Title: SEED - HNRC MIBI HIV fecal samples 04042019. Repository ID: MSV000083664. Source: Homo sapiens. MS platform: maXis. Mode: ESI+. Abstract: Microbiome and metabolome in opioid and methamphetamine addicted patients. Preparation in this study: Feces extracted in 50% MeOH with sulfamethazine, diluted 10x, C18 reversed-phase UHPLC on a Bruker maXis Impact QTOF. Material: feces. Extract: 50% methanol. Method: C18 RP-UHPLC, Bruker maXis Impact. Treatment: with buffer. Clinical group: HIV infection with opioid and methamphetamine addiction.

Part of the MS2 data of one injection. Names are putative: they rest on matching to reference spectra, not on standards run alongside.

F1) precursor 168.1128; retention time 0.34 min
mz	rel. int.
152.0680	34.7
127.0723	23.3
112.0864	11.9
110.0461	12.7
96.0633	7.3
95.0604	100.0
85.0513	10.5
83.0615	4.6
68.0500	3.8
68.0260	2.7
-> Ion C8H14N3O+, likely [M+H]+ of C8H13N3O; structure open.
Annotated peaks: 112.0864 = C5H10N3+ (loss of C3H4O); 95.0604 = C5H7N2+ (loss of C3H7NO)

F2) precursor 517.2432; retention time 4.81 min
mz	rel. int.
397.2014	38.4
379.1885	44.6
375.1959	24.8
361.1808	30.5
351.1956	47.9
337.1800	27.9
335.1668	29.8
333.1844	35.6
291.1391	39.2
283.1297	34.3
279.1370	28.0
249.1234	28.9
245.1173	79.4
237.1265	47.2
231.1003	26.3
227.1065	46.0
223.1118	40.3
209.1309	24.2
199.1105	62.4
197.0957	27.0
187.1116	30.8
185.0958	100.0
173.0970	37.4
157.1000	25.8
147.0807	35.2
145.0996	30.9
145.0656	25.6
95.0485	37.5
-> Ion C28H37O9+, likely [M+H]+ of C28H36O9; structure open.
Annotated peaks: 397.2014 = C24H29O5+; 379.1885 = C24H27O4+; 375.1959 = C25H27O3+; 351.1956 = C23H27O3+; 337.1800 = C22H25O3+; 333.1844 = C23H25O2+; 279.1370 = C19H19O2+; 245.1173 = C15H17O3+; 237.1265 = C17H17O+; 231.1003 = C14H15O3+; 227.1065 = C15H15O2+; 223.1118 = C16H15O+; 197.0957 = C14H13O+; 187.1116 = C13H15O+; 185.0958 = C13H13O+; 147.0807 = C10H11O+; 145.0656 = C10H9O+; 95.0485 = C6H7O+

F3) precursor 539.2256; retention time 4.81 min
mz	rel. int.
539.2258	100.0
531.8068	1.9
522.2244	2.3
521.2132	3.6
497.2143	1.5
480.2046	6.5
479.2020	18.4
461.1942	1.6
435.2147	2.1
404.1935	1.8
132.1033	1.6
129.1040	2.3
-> Level 4: C25H25F3N10O | [M+H]+.
Annotated peaks: 539.2258 = C25H26F3N10O+ (precursor); 521.2132 = C25H24F3N10+ (loss of H2O); 461.1942 = C22H22FN10O+ (loss of C3H4F2); 435.2147 = C21H24FN10+

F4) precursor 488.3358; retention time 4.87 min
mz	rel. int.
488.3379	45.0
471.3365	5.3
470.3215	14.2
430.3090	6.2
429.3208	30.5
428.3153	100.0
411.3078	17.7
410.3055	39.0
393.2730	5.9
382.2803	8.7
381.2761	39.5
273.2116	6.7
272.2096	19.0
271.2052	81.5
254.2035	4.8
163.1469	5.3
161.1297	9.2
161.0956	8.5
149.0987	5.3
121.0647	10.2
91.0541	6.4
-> Ion C29H46NO5+, likely [M+H]+ of C29H45NO5; structure open. Likely class: Steroids and steroid derivatives.
Annotated peaks: 488.3379 = C29H46NO5+ (precursor); 428.3153 = C27H42NO3+ (loss of C2H4O2); 410.3055 = C27H40NO2+ (loss of C2H6O3); 271.2052 = C19H27O+; 163.1469 = C12H19+; 161.0956 = C11H13O+; 121.0647 = C8H9O+; 91.0541 = C7H7+

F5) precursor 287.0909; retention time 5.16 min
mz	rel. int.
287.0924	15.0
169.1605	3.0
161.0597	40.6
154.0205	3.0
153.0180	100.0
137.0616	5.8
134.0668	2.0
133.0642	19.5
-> Putatively isosakuranetin (C16H14O5, [M+H]+): COc1ccc(C2CC(=O)c3c(O)cc(O)cc3O2)cc1. Class: Phenylpropanoids and polyketides > Flavonoids.
Annotated peaks: 287.0924 = C16H15O5+ (precursor); 161.0597 = C10H9O2+; 153.0180 = C7H5O4+; 133.0642 = C9H9O+

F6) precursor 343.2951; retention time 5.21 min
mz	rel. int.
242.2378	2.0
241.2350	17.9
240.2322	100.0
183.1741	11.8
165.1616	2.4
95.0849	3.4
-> Ion formula C19H39N2O3+; adduct and structure open. Likely class: Carboxylic acids and derivatives.
Annotated peaks: 240.2322 = C15H30NO+; 183.1741 = C12H23O+

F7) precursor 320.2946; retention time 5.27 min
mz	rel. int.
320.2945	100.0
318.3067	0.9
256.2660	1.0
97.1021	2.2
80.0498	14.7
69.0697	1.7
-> Ion formula C21H38NO+; adduct and structure open. Likely class: Pyridines and derivatives.
Annotated peaks: 320.2945 = C21H38NO+ (precursor); 80.0498 = C5H6N+; 69.0697 = C5H9+

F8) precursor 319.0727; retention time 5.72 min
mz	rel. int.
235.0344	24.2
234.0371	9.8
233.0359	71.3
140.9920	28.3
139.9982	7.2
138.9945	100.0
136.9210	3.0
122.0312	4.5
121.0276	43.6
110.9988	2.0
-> [M+H]+, C17H15ClO4, CC(C)(Oc1ccc(C(=O)c2ccc(Cl)cc2)cc1)C(=O)O, Fenofibric acid [level 2]. Class: Benzene and substituted derivatives.
Annotated peaks: 233.0359 = C13H10ClO2+ (loss of C4H6O2); 138.9945 = C7H4ClO+; 121.0276 = C7H5O2+
